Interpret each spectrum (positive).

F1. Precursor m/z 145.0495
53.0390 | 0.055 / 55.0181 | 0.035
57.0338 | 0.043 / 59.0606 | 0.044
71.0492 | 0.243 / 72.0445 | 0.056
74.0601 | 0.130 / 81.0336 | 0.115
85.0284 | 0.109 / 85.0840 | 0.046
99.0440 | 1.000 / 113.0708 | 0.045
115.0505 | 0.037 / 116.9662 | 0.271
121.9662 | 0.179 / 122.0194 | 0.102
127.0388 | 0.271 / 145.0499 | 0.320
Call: Ion formula C6H9O4+; adduct and structure open. Retention 197 s.

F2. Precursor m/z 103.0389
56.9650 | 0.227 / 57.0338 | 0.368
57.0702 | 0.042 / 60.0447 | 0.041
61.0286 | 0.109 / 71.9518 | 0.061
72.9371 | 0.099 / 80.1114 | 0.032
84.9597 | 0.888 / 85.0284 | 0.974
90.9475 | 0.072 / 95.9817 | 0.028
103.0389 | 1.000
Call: Ion C4H7O3+, likely [M+H]+ of C4H6O3; structure open. Retention 187 s.
Ranked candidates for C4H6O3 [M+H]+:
  Acetoacetic acid, CC(=O)CC(=O)O (0.09)
  O=C1CC(O)CO1 (0.06)
  3,4-dihydroxybut-3-en-2-one, CC(=O)C(O)=CO (0.05)
  other (0.80)

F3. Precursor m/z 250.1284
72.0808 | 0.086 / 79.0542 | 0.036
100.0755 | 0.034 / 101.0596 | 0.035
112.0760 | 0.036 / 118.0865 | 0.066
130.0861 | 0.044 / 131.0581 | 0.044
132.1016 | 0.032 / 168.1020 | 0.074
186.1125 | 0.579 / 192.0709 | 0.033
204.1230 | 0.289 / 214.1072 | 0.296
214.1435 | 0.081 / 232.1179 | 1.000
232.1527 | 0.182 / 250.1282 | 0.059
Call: Ion formula C10H20NO6+; adduct and structure open. This ion alone may not settle the call. Retention 190 s.

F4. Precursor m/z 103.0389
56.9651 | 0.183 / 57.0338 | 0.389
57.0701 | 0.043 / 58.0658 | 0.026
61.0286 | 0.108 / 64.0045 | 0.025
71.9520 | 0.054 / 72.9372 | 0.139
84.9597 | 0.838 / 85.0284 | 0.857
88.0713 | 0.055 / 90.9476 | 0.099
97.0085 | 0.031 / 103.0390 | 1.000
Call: Assigned ions: 85.0284 C4H5O2+, 61.0286 C2H5O2+, 57.0338 C3H5O+. Ion C4H7O3+, likely [M+H]+ of C4H6O3; structure open. Retention 195 s.
Ranked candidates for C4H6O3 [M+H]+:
  Acetoacetic acid, CC(=O)CC(=O)O (0.09)
  O=C1CC(O)CO1 (0.06)
  3,4-dihydroxybut-3-en-2-one, CC(=O)C(O)=CO (0.05)
  other (0.80)

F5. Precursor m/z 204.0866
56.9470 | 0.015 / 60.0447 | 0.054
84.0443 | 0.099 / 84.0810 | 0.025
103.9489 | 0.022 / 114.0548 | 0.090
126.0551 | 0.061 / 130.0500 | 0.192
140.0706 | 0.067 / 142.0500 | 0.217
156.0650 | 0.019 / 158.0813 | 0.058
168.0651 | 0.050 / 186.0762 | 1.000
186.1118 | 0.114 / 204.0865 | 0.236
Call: Ion formula C8H14NO5+; adduct and structure open. Likely class: Carboxylic acids and derivatives. Retention 189 s.

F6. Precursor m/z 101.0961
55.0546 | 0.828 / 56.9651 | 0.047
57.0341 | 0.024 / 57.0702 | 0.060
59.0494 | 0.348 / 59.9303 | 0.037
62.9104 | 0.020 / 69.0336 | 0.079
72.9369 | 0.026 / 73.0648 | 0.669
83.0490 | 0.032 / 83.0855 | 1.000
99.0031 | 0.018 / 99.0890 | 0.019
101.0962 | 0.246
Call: Main product ions: 83.0855 C6H11+, 55.0546 C4H7+. Ion C6H13O+, likely [M+H]+ of C6H12O; structure open. Retention 190 s.

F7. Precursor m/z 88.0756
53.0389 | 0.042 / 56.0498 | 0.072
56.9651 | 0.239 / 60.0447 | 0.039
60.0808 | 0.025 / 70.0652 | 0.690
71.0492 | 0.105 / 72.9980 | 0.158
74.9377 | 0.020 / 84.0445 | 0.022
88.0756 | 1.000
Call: Fragments: 71.0492 C4H7O+, 70.0652 C4H8N+, 56.0498 C3H6N+, 53.0389 C4H5+. Ion C4H10NO+, likely [M+H]+ of C4H9NO; structure open. Retention 202 s.
Ranked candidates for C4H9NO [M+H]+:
  3-iminobutan-2-ol, CC(=N)C(C)O (0.09)
  4-iminobutan-2-ol, CC(O)CC=N (0.08)
  4-iminobutan-1-ol, N=CCCCO (0.05)
  other (0.78)

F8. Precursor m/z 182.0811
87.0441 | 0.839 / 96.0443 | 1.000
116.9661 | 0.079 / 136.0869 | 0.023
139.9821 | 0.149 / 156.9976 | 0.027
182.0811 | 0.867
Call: Main product ions: 96.0443 C5H6NO+, 87.0441 C4H7O2+. Ion formula C9H12NO3+; adduct and structure open. Retention 200 s.
Ranked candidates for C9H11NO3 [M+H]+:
  4-(4-oxo-1-pyridinyl)butanoic acid, O=C(O)CCCn1ccc(=O)cc1 (0.37)
  O=C([O-])CCC[n+]1cccc(O)c1 (in silico) (0.03)
  other (0.60)

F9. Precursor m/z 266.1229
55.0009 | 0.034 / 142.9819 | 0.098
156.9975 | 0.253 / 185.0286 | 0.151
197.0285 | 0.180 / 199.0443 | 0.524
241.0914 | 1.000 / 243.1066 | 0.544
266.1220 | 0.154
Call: Unknown. Retention 209 s.

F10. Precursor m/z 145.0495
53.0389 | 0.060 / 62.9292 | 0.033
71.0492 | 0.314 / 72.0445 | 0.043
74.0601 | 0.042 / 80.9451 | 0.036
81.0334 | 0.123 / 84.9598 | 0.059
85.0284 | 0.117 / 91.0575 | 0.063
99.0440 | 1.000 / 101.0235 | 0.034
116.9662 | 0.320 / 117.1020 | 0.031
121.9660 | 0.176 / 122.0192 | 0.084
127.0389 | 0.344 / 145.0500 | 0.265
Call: Ion formula C6H9O4+; adduct and structure open. Retention 204 s.

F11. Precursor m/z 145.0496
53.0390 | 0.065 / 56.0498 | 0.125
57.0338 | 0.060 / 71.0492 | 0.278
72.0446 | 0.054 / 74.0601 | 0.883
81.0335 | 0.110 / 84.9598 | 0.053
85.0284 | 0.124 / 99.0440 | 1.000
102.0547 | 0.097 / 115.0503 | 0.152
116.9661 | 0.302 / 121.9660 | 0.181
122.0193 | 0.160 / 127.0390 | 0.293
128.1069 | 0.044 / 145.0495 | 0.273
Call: Assigned ions: 127.0390 C6H7O3+, 99.0440 C5H7O2+. Ion formula C6H9O4+; adduct and structure open. Retention 189 s.

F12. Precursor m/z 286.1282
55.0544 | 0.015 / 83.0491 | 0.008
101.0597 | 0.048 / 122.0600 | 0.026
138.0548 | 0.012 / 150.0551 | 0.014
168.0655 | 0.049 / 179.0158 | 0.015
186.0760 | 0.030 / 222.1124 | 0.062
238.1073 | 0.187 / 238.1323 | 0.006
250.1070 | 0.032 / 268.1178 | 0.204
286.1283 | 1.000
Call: C13H20NO6+ fits the precursor and fragments; [M+H]+ of C13H19NO6. Structure not assigned. Retention 190 s.

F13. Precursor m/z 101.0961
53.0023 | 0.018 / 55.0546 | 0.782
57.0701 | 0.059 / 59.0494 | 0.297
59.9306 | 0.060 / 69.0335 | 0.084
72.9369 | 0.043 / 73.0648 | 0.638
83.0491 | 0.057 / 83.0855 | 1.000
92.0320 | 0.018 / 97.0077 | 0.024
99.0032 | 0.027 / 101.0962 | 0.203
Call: Ion C6H13O+, likely [M+H]+ of C6H12O; structure open. Retention 198 s.

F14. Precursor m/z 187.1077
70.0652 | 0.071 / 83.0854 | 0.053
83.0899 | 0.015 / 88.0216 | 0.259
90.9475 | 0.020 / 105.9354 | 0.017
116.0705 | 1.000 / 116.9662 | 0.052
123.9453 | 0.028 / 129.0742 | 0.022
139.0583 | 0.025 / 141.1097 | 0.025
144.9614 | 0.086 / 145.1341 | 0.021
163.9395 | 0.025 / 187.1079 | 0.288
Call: Ion C8H15N2O3+, likely [M+H]+ of C8H14N2O3; structure open. Likely class: Carboxylic acids and derivatives. Retention 201 s.
Ranked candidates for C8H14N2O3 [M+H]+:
  Alanyl-proline, CC(N)C(=O)N1CCCC1C(=O)O (0.44)
  1-[2-(methylamino)acetyl]pyrrolidine-2-carboxylic acid, CNCC(=O)N1CCCC1C(=O)O (0.09)
  other (0.47)

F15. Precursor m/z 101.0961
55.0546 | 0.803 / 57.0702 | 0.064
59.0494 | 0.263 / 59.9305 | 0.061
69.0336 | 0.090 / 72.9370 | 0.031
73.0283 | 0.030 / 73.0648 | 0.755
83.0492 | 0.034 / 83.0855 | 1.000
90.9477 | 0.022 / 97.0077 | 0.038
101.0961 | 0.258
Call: Ion C6H13O+, likely [M+H]+ of C6H12O; structure open. Retention 207 s.

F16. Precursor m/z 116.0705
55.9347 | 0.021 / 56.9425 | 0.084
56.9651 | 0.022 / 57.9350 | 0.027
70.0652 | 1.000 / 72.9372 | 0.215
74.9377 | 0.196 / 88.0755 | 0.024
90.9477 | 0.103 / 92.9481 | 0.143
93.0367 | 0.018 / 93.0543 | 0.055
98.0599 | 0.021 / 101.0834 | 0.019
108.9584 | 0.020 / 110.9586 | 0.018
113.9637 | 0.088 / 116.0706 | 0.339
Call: Ion formula C5H10NO2+; adduct and structure open. Likely class: Carboxylic acids and derivatives. Retention 201 s.
Ranked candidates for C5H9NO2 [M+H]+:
  Proline, O=C(O)C1CCCN1 (0.41)
  other (0.59)

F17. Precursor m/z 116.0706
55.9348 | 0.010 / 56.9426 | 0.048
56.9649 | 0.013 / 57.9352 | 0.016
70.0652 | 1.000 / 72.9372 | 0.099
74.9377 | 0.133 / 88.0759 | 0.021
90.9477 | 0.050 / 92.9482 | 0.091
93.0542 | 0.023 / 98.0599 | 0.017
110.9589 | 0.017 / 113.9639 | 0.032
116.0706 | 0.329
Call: Ion formula C5H10NO2+; adduct and structure open. Likely class: Carboxylic acids and derivatives. Retention 185 s.
Ranked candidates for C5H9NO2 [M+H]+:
  Proline, O=C(O)C1CCCN1 (0.41)
  other (0.59)

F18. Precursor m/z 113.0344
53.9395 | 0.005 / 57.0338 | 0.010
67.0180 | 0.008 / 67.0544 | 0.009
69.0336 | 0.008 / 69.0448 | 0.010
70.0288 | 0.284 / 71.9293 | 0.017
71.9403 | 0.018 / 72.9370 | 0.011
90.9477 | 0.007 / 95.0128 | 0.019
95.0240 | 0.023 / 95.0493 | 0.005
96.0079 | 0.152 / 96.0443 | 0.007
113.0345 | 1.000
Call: The precursor loses H3N (ammonia) to 96.0079, H2O (water) to 95.0240. [M+H]+ of Uracil (C4H4N2O2); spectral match. O=c1cc[nH]c(=O)[nH]1. Belongs to Organoheterocyclic compounds / Diazines. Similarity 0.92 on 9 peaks. Retention 203 s.

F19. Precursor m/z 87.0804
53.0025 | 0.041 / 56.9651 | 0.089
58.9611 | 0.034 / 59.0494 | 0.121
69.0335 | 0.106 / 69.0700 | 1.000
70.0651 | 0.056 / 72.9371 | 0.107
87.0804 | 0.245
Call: Fragment formulas: 69.0700 C5H9+, 59.0494 C3H7O+. Ion C5H11O+, likely [M+H]+ of C5H10O; structure open. Likely class: Organooxygen compounds. Retention 201 s.
Ranked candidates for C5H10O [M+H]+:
  Cyclopentanol, OC1CCCC1 (0.19)
  2-methyl-3-buten-2-ol, C=CC(C)(C)O (0.05)
  other (0.76)

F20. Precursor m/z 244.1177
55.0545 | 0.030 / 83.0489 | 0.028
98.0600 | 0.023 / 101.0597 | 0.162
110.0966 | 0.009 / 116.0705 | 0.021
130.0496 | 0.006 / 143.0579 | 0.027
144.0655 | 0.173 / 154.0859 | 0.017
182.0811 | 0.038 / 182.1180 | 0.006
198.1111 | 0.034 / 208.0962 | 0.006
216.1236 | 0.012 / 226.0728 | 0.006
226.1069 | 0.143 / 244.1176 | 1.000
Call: Fragments: 144.0655 C6H10NO3+, 101.0597 C5H9O2+. Ion formula C11H18NO5+; adduct and structure open. Likely class: Carboxylic acids and derivatives. Retention 201 s.

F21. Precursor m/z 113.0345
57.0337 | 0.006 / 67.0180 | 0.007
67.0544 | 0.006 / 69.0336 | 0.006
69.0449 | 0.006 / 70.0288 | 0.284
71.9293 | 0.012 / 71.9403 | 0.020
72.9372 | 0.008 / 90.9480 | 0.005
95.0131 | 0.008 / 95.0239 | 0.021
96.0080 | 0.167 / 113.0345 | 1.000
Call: Uracil, C4H4N2O2, [M+H]+, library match (level 2). SMILES O=c1cc[nH]c(=O)[nH]1. Belongs to Organoheterocyclic compounds / Diazines. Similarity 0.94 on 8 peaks. Retention 188 s.

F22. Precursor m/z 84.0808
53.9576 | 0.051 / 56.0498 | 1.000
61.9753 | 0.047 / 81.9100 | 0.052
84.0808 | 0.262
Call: Ion C5H10N+, likely [M+H]+ of C5H9N; structure open. Retention 194 s.
Ranked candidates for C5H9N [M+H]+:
  2-Methylbutyronitrile, CCC(C)C#N (0.11)
  1-methyl-1-azaspiro[2.2]pentane, CN1CC12CC2 (0.04)
  other (0.85)

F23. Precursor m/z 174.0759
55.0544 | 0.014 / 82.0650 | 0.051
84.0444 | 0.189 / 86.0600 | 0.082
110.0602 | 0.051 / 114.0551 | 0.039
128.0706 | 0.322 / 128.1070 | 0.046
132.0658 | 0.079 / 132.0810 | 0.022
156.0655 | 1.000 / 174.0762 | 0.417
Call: Ion C7H12NO4+, likely [M+H]+ of C7H11NO4; structure open. Retention 205 s.
Ranked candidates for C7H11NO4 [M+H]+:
  1-(2-hydroxyethyl)-5-oxopyrrolidine-2-carboxylic acid, O=C(O)C1CCC(=O)N1CCO (0.17)
  4-amino-5,6-dioxoheptanoic acid, CC(=O)C(=O)C(N)CCC(=O)O (0.04)
  CC(=O)C(=O)NCCCC(=O)O (in silico) (0.03)
  other (0.76)

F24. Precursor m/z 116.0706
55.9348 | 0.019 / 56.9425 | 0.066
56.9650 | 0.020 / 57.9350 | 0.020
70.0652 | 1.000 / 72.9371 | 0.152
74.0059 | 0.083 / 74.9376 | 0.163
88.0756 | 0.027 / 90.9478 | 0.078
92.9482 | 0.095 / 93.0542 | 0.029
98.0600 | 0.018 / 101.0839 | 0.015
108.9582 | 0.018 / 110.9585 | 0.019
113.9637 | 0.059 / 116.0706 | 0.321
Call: Ion formula C5H10NO2+; adduct and structure open. Likely class: Carboxylic acids and derivatives. May be an in-source fragment. Retention 192 s.

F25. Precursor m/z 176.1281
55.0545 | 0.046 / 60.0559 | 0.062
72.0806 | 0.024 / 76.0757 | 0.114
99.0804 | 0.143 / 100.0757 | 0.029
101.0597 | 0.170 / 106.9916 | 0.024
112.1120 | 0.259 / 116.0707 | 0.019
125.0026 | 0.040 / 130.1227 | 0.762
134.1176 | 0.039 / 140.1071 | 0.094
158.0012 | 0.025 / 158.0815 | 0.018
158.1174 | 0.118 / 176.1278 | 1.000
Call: Peaks explained: 158.1174 C8H16NO2+, 130.1227 C7H16NO+, 112.1120 C7H14N+, 101.0597 C5H9O2+. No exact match. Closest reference: a known compound, CC(CO)NC(C)(C)C(=O)O ([M+H]+ 162.1125), shifted by +14.0157 (+CH2). Ion C8H18NO3+, neutral C8H17NO3. The formula is firmer than the structure. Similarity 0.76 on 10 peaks. Retention 194 s.

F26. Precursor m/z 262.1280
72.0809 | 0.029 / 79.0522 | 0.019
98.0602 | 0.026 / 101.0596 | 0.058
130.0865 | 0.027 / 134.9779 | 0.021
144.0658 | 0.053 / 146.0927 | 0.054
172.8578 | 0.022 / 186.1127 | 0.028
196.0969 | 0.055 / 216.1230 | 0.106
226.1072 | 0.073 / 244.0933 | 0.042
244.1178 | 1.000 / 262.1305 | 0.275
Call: Peaks explained: 244.1178 C11H18NO5+, 216.1230 C10H18NO4+. Ion formula C11H20NO6+; adduct and structure open. Retention 193 s.

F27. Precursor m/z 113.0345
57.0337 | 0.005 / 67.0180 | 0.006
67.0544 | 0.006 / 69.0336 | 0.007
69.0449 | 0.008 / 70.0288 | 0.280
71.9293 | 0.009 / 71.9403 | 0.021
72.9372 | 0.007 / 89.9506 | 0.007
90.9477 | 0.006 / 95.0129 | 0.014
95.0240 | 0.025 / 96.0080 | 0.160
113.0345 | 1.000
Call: Fragments: 96.0080 C4H2NO2+, 70.0288 C3H4NO+. [M+H]+, C4H4N2O2, c1(=O)[nH]ccc(=O)[nH]1, Uracil [level 2]. Belongs to Organoheterocyclic compounds > Diazines. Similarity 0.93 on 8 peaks. Retention 195 s.

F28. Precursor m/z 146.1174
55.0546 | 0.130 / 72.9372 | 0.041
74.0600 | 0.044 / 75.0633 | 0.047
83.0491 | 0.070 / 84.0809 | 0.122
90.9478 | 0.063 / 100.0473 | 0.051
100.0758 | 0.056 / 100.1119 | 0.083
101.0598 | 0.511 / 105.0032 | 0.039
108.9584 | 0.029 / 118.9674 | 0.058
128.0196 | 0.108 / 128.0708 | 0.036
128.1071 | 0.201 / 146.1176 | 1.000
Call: Assigned ions: 128.1071 C7H14NO+, 101.0598 C5H9O2+, 100.1119 C6H14N+, 84.0809 C5H10N+, 83.0491 C5H7O+, 55.0546 C4H7+. Ion formula C7H16NO2+; adduct and structure open. Retention 187 s.

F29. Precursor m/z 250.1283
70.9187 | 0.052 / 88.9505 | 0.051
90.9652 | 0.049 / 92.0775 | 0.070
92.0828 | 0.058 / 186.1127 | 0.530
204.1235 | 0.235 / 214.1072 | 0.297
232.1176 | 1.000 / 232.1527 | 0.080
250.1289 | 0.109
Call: Fragments: 232.1176 C10H18NO5+, 214.1072 C10H16NO4+, 186.1127 C9H16NO3+. Ion C10H20NO6+, likely [M+H]+ of C10H19NO6; structure open. Retention 197 s.
Ranked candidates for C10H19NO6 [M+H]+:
  O=C(O)CCCCNCC(=O)C(O)C(O)CO (in silico) (0.13)
  O=C(O)CCCCNCC1(O)OCC(O)C1O (0.05)
  other (0.82)

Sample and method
Organism: Homo sapiens
Sample metadata: treatment: vegan diet; method: LC-MS/MS positive, data-dependent MS2 setting IE0; material: stool; extract: wet
Dataset: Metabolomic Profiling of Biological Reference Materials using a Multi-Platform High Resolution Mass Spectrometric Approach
